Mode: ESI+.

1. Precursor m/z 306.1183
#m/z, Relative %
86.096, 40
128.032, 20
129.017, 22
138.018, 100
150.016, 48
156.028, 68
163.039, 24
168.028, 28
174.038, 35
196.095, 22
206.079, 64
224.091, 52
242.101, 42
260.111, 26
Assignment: C12H20NO8+; most likely C12H19NO8 as [M+H]+. No structure assigned. (p = 0.96). Observed at 115 s.
Structure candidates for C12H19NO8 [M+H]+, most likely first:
- CC(C)CC(NC(=O)C(O)(CC(=O)O)CC(=O)O)C(=O)O (in silico): 0.06
- CCC(C)C(NC(=O)C(O)(CC(=O)O)CC(=O)O)C(=O)O (in silico): 0.04
- not listed: 0.90
Peaks:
- 86.096: C5H12N+
- 129.017: C5H5O4+
- 138.018: C6H4NO3+
- 156.028: C6H6NO4+
- 163.039: C9H7O3+
- 168.028: C7H6NO4+
- 174.038: C6H8NO5+
- 196.095: C10H14NO3+
- 206.079: C11H12NO3+
- 224.091: C11H14NO4+ (loss of CH6O4)
- 242.101: C11H16NO5+ (loss of CH2O2 + H2O)
- 260.111: C11H18NO6+ (loss of CH2O2)

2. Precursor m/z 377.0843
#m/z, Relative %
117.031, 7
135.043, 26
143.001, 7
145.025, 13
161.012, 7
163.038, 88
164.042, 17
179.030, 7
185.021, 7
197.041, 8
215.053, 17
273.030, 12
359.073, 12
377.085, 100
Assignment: Tentative: Chlorogenic Acid (C16H18O9, [M+Na]+), O=C(C=Cc1ccc(O)c(O)c1)OC1CC(O)(C(=O)O)CC(O)C1O, or a close isomer. The isomer Cryptochlorogenic acid (O=C(C=Cc1ccc(O)c(O)c1)OC1C(O)CC(O)(C(=O)O)CC1O) fits about as well. Observed at 116 s.
Peaks:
- 117.031: C6H6NaO+
- 135.043: C8H7O2+
- 145.025: C7H6NaO2+
- 163.038: C9H7O3+
- 179.030: C7H8NaO4+
- 185.021: C9H6NaO3+
- 197.041: C7H10NaO5+
- 377.085: C16H18NaO9+ precursor

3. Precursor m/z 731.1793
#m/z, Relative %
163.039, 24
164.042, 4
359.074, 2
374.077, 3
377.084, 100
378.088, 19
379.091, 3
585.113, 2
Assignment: The ion is C32H36NaO18+. (p = 1.00). Observed at 118 s.
Peaks:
- 163.039: C9H7O3+

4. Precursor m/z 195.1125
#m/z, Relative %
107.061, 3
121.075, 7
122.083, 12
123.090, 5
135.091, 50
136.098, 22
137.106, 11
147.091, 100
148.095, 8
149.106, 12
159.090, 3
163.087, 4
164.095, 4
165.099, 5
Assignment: C10H15N2O2+; most likely C10H14N2O2 as [M+H]+. No structure assigned. (p = 0.71). Observed at 118 s.
Peaks:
- 121.075: C7H9N2+ (loss of C3H6O2)
- 123.090: C7H11N2+ (loss of C3H4O2)
- 135.091: C8H11N2+ (loss of C2H4O2)
- 137.106: C8H13N2+ (loss of C2H2O2)
- 147.091: C9H11N2+ (loss of CH4O2)
- 149.106: C9H13N2+ (loss of CH2O2)

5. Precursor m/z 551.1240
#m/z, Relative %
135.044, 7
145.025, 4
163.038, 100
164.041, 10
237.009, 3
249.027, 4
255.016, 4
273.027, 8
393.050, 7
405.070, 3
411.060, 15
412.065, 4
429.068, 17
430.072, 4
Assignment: Unassigned. Observed at 121 s.

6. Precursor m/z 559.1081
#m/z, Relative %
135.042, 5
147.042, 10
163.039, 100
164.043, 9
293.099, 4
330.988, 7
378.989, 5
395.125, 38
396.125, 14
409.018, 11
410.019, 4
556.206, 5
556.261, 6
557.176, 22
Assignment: No annotation. Observed at 121 s.

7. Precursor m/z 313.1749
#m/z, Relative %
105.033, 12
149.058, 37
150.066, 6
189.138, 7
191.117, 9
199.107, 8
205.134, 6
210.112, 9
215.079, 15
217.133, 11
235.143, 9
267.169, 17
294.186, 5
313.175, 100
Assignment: Tentative composition C15H25N2O5+. (p = 0.67). Observed at 122 s.
Peaks:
- 105.033: C7H5O+
- 149.058: C9H9O2+
- 189.138: C12H17N2+
- 191.117: C11H15N2O+
- 199.107: C9H15N2O3+
- 205.134: C12H17N2O+
- 210.112: C11H16NO3+
- 217.133: C13H17N2O+ (loss of C2H8O4)
- 235.143: C13H19N2O2+ (loss of C2H6O3)
- 267.169: C14H23N2O3+ (loss of CH2O2)
- 313.175: C15H25N2O5+ precursor

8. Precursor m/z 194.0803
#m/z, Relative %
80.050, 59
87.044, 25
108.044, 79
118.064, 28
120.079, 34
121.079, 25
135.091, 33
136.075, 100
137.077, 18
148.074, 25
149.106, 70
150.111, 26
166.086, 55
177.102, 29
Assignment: The ion is C10H12NO3+. (p = 0.99). Observed at 132 s.
Peaks:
- 80.050: C5H6N+
- 87.044: C4H7O2+
- 108.044: C6H6NO+ (loss of C4H6O2)
- 118.064: C8H8N+ (loss of C2H4O3)
- 120.079: C8H10N+ (loss of C2H2O3)
- 136.075: C8H10NO+ (loss of C2H2O2)
- 148.074: C9H10NO+ (loss of CH2O2)
- 166.086: C9H12NO2+ (loss of CO)

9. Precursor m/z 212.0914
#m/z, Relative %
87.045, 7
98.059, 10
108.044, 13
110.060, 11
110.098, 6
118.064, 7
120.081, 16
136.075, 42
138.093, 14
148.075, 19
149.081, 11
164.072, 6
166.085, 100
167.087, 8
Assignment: C10H14NO4+; most likely C10H13NO4 as [M+H]+. No structure assigned. (p = 0.93). Observed at 133 s.
Structure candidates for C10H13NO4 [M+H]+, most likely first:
- 4-[2-formyl-5-(hydroxymethyl)pyrrol-1-yl]butanoic acid, O=Cc1ccc(CO)n1CCCC(=O)O: 0.33
- 2-[2-formyl-5-(hydroxymethyl)pyrrol-1-yl]butanoic acid, CCC(C(=O)O)n1c(C=O)ccc1CO: 0.04
- not listed: 0.63
Peaks:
- 98.059: C5H8NO+
- 108.044: C6H6NO+
- 110.060: C6H8NO+
- 118.064: C8H8N+ (loss of C2H6O4)
- 120.081: C8H10N+ (loss of C2H4O4)
- 136.075: C8H10NO+ (loss of C2H4O3)
- 148.075: C9H10NO+ (loss of CH2O2 + H2O)
- 166.085: C9H12NO2+ (loss of CH2O2)

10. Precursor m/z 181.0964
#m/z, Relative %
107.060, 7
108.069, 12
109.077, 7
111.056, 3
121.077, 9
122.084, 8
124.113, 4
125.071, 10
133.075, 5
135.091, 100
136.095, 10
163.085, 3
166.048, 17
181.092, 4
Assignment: The ion is C9H13N2O2+. (p = 0.99). Observed at 135 s.
Peaks:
- 107.060: C6H7N2+ (loss of C3H6O2)
- 121.077: C7H9N2+ (loss of C2H4O2)
- 125.071: C6H9N2O+ (loss of C3H4O)
- 133.075: C8H9N2+ (loss of CH4O2)
- 135.091: C8H11N2+ (loss of CH2O2)

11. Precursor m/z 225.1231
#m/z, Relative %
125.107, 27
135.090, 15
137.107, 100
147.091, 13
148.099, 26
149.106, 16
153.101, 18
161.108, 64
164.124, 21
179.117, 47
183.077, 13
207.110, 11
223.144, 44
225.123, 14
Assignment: C11H17N2O3+; most likely C11H16N2O3 as [M+H]+. No structure assigned. (p = 0.85). Observed at 137 s.
Peaks:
- 125.107: C7H13N2+
- 135.090: C8H11N2+ (loss of C3H6O3)
- 137.107: C8H13N2+ (loss of C3H4O3)
- 147.091: C9H11N2+ (loss of C2H6O3)
- 149.106: C9H13N2+ (loss of C2H4O3)
- 153.101: C8H13N2O+ (loss of C3H4O2)
- 161.108: C10H13N2+ (loss of CH2O2 + H2O)
- 179.117: C10H15N2O+ (loss of CH2O2)
- 183.077: C8H11N2O3+ (loss of C3H6)
- 225.123: C11H17N2O3+ precursor

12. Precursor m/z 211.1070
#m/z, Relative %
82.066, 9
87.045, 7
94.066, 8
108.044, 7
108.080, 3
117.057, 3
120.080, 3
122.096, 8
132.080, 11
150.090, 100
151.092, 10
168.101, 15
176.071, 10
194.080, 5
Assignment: C10H15N2O3+; most likely C10H14N2O3 as [M+H]+. No structure assigned. (p = 1.00). Observed at 140 s.
Peaks:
- 82.066: C5H8N+
- 87.045: C4H7O2+
- 94.066: C6H8N+
- 108.044: C6H6NO+
- 122.096: C8H12N+ (loss of C2H3NO3)
- 132.080: C9H10N+ (loss of CH5NO3)
- 150.090: C9H12NO+ (loss of CH3NO2)
- 168.101: C9H14NO2+ (loss of HNCO)
- 176.071: C10H10NO2+ (loss of H2O + NH3)
- 194.080: C10H12NO3+ (loss of NH3)

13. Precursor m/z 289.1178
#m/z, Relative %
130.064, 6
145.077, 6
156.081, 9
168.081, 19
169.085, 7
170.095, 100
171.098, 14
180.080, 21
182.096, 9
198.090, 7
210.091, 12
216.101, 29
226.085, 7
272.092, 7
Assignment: C15H17N2O4+; most likely C15H16N2O4 as [M+H]+. No structure assigned. (p = 0.98). Observed at 140 s.
Structure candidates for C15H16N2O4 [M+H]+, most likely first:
- O=C(O)CCC1NC(C(=O)O)Cc2c1[nH]c1ccccc21: 0.49
- O=C(O)CCC1(C(=O)O)NCCc2c1[nH]c1ccccc21: 0.09
- not listed: 0.42
Peaks:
- 130.064: C9H8N+
- 145.077: C9H9N2+
- 156.081: C11H10N+
- 168.081: C12H10N+
- 170.095: C12H12N+
- 180.080: C13H10N+
- 182.096: C13H12N+
- 198.090: C13H12NO+ (loss of C2H5NO3)
- 210.091: C14H12NO+ (loss of CH5NO3)
- 216.101: C13H14NO2+ (loss of C2H3NO2)
- 226.085: C14H12NO2+ (loss of CH5NO2)
- 272.092: C15H14NO4+ (loss of NH3)

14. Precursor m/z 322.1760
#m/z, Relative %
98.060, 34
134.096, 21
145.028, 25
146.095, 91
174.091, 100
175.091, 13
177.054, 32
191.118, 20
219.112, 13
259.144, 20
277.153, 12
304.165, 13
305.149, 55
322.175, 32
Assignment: C16H24N3O4+; most likely C16H23N3O4 as [M+H]+. No structure assigned. (p = 0.75). Observed at 141 s.
Peaks:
- 98.060: C5H8NO+
- 134.096: C9H12N+
- 145.028: C9H5O2+
- 146.095: C10H12N+
- 174.091: C11H12NO+
- 177.054: C10H9O3+
- 191.118: C11H15N2O+
- 219.112: C12H15N2O2+
- 259.144: C15H19N2O2+ (loss of CH5NO2)
- 277.153: C15H21N2O3+ (loss of CH3NO)
- 304.165: C16H22N3O3+ (loss of H2O)
- 305.149: C16H21N2O4+ (loss of NH3)
- 322.175: C16H24N3O4+ precursor

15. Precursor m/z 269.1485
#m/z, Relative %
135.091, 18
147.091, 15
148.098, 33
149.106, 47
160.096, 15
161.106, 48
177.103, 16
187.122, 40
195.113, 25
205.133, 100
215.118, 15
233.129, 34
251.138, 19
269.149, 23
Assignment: C13H21N2O4+; most likely C13H20N2O4 as [M+H]+. No structure assigned. (p = 0.95). Observed at 145 s.
Peaks:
- 135.091: C8H11N2+
- 147.091: C9H11N2+
- 148.098: C6H14NO3+
- 149.106: C9H13N2+
- 160.096: C7H14NO3+
- 161.106: C10H13N2+
- 187.122: C12H15N2+ (loss of CH6O4)
- 195.113: C10H15N2O2+ (loss of C3H6O2)
- 205.133: C12H17N2O+ (loss of CH2O2 + H2O)
- 215.118: C13H15N2O+ (loss of 3 H2O)
- 233.129: C13H17N2O2+ (loss of 2 H2O)
- 251.138: C13H19N2O3+ (loss of H2O)
- 269.149: C13H21N2O4+ precursor

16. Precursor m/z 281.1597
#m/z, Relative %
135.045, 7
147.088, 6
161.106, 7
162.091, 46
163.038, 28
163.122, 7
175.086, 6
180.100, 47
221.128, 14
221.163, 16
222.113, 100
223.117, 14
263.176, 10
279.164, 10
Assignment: Formula only (level 4): C13H20N4O3, [M+H]+. Observed at 150 s.
Peaks:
- 161.106: C10H13N2+
- 162.091: C10H12NO+
- 163.038: C9H7O3+
- 163.122: C10H15N2+
- 175.086: C10H11N2O+
- 180.100: C10H14NO2+
- 221.128: C12H17N2O2+ (loss of CH4N2O)
- 222.113: C12H16NO3+ (loss of CH5N3)

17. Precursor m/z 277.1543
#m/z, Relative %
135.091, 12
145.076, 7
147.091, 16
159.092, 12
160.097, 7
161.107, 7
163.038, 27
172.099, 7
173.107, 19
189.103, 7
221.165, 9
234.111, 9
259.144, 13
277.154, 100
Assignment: C15H21N2O3+; most likely C15H20N2O3 as [M+H]+. No structure assigned. (p = 0.83). Observed at 150 s.
Peaks:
- 135.091: C8H11N2+
- 145.076: C9H9N2+
- 147.091: C9H11N2+
- 159.092: C10H11N2+
- 160.097: C7H14NO3+
- 161.107: C10H13N2+
- 163.038: C9H7O3+
- 173.107: C11H13N2+
- 189.103: C11H13N2O+ (loss of C4H8O2)
- 221.165: C13H21N2O+ (loss of C2O2)
- 234.111: C13H16NO3+ (loss of C2H5N)
- 259.144: C15H19N2O2+ (loss of H2O)
- 277.154: C15H21N2O3+ precursor

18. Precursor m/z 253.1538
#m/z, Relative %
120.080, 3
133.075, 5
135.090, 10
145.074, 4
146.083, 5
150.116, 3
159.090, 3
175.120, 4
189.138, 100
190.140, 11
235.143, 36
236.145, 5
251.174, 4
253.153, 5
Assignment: C13H21N2O3+; most likely C13H20N2O3 as [M+H]+. No structure assigned. (p = 0.95). Observed at 151 s.
Peaks:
- 133.075: C8H9N2+
- 135.090: C8H11N2+
- 189.138: C12H17N2+ (loss of CH2O2 + H2O)
- 235.143: C13H19N2O2+ (loss of H2O)
- 253.153: C13H21N2O3+ precursor

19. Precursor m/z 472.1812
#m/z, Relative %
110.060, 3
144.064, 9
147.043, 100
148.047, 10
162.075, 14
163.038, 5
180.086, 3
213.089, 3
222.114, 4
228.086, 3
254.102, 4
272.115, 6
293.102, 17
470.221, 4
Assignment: The ion is C21H30NO11+. (p = 0.96). Observed at 152 s.
Peaks:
- 144.064: C6H10NO3+
- 147.043: C9H7O2+
- 162.075: C6H12NO4+
- 163.038: C9H7O3+
- 293.102: C15H17O6+

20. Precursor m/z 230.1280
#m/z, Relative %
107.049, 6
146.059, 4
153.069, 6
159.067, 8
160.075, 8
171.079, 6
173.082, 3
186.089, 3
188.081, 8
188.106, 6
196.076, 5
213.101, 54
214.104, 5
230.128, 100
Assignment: The ion is C13H16N3O+. (p = 0.98). Observed at 153 s.
Peaks:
- 107.049: C7H7O+
- 146.059: C9H8NO+ (loss of C4H8N2)
- 153.069: C12H9+ (loss of CH7N3O)
- 160.075: C10H10NO+ (loss of C3H6N2)
- 171.079: C12H11O+ (loss of CH5N3)
- 186.089: C12H12NO+ (loss of CH4N2)
- 188.081: C10H10N3O+ (loss of C3H6)
- 188.106: C12H14NO+ (loss of CH2N2)
- 213.101: C13H13N2O+ (loss of NH3)
- 230.128: C13H16N3O+ precursor

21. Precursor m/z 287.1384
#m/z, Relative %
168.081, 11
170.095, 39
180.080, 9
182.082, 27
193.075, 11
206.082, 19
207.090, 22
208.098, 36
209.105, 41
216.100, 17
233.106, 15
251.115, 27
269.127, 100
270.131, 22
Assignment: C16H19N2O3+; most likely C16H18N2O3 as [M+H]+. No structure assigned. (p = 0.95). Observed at 155 s.
Structure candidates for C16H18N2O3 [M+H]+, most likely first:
- 5-(9H-pyrido[3,4-b]indol-1-yl)pentane-1,2,5-triol, OCC(O)CCC(O)c1nccc2c1[nH]c1ccccc12 (in silico): 0.07
- CC(C(O)CO)C(O)c1nccc2c1[nH]c1ccccc12 (in silico): 0.05
- OCC(O)C(O)CCc1nccc2c1[nH]c1ccccc12 (in silico): 0.03
- not listed: 0.85
Peaks:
- 168.081: C12H10N+
- 170.095: C12H12N+
- 180.080: C13H10N+
- 193.075: C13H9N2+ (loss of C3H10O3)
- 207.090: C14H11N2+ (loss of C2H8O3)
- 209.105: C14H13N2+ (loss of C2H6O3)
- 216.100: C13H14NO2+ (loss of C3H5NO)
- 233.106: C16H13N2+ (loss of 3 H2O)
- 251.115: C16H15N2O+ (loss of 2 H2O)
- 269.127: C16H17N2O2+ (loss of H2O)

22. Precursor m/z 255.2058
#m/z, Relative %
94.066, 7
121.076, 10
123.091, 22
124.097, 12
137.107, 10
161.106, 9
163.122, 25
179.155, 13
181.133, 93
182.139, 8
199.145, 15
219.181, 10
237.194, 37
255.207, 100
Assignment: The ion is C14H27N2O2+. (p = 0.93). Observed at 157 s.
Peaks:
- 94.066: C6H8N+
- 121.076: C7H9N2+
- 123.091: C7H11N2+
- 137.107: C8H13N2+
- 181.133: C10H17N2O+ (loss of C4H10O)
- 199.145: C10H19N2O2+ (loss of C4H8)
- 237.194: C14H25N2O+ (loss of H2O)
- 255.207: C14H27N2O2+ precursor

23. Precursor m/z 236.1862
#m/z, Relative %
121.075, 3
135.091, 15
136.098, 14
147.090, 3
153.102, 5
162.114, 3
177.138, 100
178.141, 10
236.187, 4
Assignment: C12H22N5+; most likely C12H21N5 as [M+H]+. No structure assigned. (p = 0.98). Observed at 158 s.
Peaks:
- 135.091: C8H11N2+
- 177.138: C11H17N2+ (loss of CH5N3)
- 236.187: C12H22N5+ precursor

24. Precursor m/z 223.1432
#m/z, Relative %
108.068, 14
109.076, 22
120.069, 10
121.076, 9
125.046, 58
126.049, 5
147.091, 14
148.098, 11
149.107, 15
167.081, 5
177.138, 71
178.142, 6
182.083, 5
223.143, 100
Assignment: The ion is C12H19N2O2+. (p = 1.00). Observed at 161 s.
Peaks:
- 109.076: C6H9N2+
- 121.076: C7H9N2+
- 147.091: C9H11N2+ (loss of C3H8O2)
- 149.107: C9H13N2+ (loss of C3H6O2)
- 167.081: C8H11N2O2+ (loss of C4H8)
- 177.138: C11H17N2+ (loss of CH2O2)
- 223.143: C12H19N2O2+ precursor

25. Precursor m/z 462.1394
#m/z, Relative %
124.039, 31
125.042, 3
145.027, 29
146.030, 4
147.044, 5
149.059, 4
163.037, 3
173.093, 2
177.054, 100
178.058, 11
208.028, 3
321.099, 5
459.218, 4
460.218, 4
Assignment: C22H24NO10+; most likely C22H23NO10 as [M+H]+. No structure assigned. (p = 0.92). Observed at 161 s.
Structure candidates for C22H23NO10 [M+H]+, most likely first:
- COc1cc(C=CC(=O)OCC2OC(OC(=O)c3cccnc3)C(O)C(O)C2O)ccc1O (in silico): 0.10
- COc1cc(C=CC(=O)OCC2OC([n+]3cccc(C(=O)[O-])c3)C(O)C(O)C2O)ccc1O (in silico): 0.06
- not listed: 0.84
Peaks:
- 124.039: C6H6NO2+
- 145.027: C9H5O2+
- 147.044: C9H7O2+
- 177.054: C10H9O3+

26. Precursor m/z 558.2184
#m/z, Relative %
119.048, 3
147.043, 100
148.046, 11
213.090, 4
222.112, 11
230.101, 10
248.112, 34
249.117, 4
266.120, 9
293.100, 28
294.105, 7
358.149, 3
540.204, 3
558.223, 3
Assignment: C25H36NO13+; most likely C25H35NO13 as [M+H]+. No structure assigned. (p = 0.93). Observed at 163 s.
Peaks:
- 147.043: C9H7O2+
- 222.112: C12H16NO3+
- 230.101: C10H16NO5+
- 248.112: C10H18NO6+
- 266.120: C10H20NO7+
- 293.100: C15H17O6+

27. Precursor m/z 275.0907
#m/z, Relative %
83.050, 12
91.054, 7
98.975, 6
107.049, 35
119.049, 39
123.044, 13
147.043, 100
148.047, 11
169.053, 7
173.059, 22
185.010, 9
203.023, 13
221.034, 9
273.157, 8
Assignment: The ion is C15H15O5+. (p = 0.99). Observed at 166 s.
Peaks:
- 83.050: C5H7O+
- 91.054: C7H7+
- 107.049: C7H7O+
- 119.049: C8H7O+
- 123.044: C7H7O2+
- 147.043: C9H7O2+
- 173.059: C11H9O2+

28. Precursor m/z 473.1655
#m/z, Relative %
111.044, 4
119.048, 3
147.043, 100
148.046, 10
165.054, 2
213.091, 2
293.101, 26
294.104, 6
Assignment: C21H29O12+; most likely C21H28O12 as [M+H]+. No structure assigned. (p = 0.94). Observed at 167 s.
Structure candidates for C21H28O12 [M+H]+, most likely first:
- CC1OC(OCC2OC(O)C(O)C(O)C2O)C(O)C(O)C1OC(=O)C=Cc1ccc(O)cc1 (in silico): 0.10
- CC1OC(OCC2OC(O)C(O)C(O)C2O)C(OC(=O)C=Cc2ccc(O)cc2)C(O)C1O (in silico): 0.05
- not listed: 0.85
Peaks:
- 147.043: C9H7O2+
- 293.101: C15H17O6+

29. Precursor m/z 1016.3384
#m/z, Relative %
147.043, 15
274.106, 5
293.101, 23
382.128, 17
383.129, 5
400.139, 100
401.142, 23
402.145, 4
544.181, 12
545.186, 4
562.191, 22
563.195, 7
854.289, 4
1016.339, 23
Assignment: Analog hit: a known compound | COc1cc(-c2[o+]c3cccc(OC4OC(CO)C(O)C(O)C4O)c3cc2OC2OC(COC3OC(C)C(OC(=O)C=Cc4ccc(O)cc4)C(O)C3O)C(O)C(O)C2O)cc(O)c1O | [M]+ | delta +99.0684 | +C5H9NO. That gives C48H58NO23+. The formula is firmer than the structure. Observed at 179 s.
Peaks:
- 147.043: C9H7O2+
- 293.101: C15H17O6+
- 400.139: C21H22NO7+
- 1016.339: C48H58NO23+ precursor

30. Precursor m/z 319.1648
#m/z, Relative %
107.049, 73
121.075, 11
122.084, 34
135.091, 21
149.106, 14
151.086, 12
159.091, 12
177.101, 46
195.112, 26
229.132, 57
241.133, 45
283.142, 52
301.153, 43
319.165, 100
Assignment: C17H23N2O4+; most likely C17H22N2O4 as [M+H]+. No structure assigned. (p = 0.98). Observed at 180 s.
Peaks:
- 107.049: C7H7O+
- 121.075: C7H9N2+
- 135.091: C8H11N2+
- 149.106: C9H13N2+
- 151.086: C8H11N2O+
- 159.091: C10H11N2+
- 177.101: C10H13N2O+
- 195.112: C10H15N2O2+
- 229.132: C14H17N2O+ (loss of C3H6O3)
- 241.133: C15H17N2O+ (loss of C2H6O3)
- 283.142: C17H19N2O2+ (loss of 2 H2O)
- 301.153: C17H21N2O3+ (loss of H2O)
- 319.165: C17H23N2O4+ precursor

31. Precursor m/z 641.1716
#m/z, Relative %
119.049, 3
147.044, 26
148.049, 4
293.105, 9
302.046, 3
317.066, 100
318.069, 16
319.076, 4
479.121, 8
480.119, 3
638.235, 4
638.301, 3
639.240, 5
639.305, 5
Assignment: The ion is C28H33O17+. (p = 1.00). Observed at 185 s.
Peaks:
- 147.044: C9H7O2+
- 317.066: C16H13O7+

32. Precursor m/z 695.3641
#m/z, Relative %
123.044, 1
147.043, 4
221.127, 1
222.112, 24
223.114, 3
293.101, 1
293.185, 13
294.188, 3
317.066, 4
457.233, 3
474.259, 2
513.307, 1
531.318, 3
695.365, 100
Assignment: C37H51N4O9+; most likely C37H50N4O9 as [M+H]+. No structure assigned. Class: Phenols. (p = 0.97). Observed at 186 s.
Structure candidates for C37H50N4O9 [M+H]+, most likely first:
- NCCCN(CCCCN(CCCNC(=O)CCc1ccc(O)c(O)c1)C(=O)CCc1ccc(O)c(O)c1)C(=O)CCc1ccc(O)c(O)c1: 0.19
- O=C(CCc1ccc(O)c(O)c1)NCCCNCCCCN(CCCNC(=O)CCc1ccc(O)c(O)c1)C(=O)CCc1ccc(O)c(O)c1 (in silico): 0.19
- not listed: 0.62
Peaks:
- 123.044: C7H7O2+
- 147.043: C9H7O2+
- 221.127: C12H17N2O2+
- 222.112: C12H16NO3+
- 293.185: C16H25N2O3+
- 695.365: C37H51N4O9+ precursor

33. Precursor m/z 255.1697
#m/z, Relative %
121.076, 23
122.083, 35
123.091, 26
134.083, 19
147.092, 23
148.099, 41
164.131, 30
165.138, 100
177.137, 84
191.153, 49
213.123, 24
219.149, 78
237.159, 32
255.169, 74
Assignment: C13H23N2O3+; most likely C13H22N2O3 as [M+H]+. No structure assigned. (p = 0.79). Observed at 189 s.
Peaks:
- 121.076: C7H9N2+
- 123.091: C7H11N2+
- 165.138: C10H17N2+ (loss of C3H6O3)
- 177.137: C11H17N2+ (loss of C2H6O3)
- 191.153: C12H19N2+ (loss of CH2O2 + H2O)
- 213.123: C10H17N2O3+ (loss of C3H6)
- 219.149: C13H19N2O+ (loss of 2 H2O)
- 237.159: C13H21N2O2+ (loss of H2O)
- 255.169: C13H23N2O3+ precursor

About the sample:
Organism: Solanum tuberosum
Instrument: maXis
Study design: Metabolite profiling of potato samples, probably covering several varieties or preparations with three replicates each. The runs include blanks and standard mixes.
Preparation in this study: C18 reversed-phase UHPLC on a Bruker maXis Impact, positive polarity, LC-MS and LC-MS/MS.
Method: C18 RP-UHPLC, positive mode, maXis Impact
Title: Food potato 2018
Keywords: Food, potato
Accession: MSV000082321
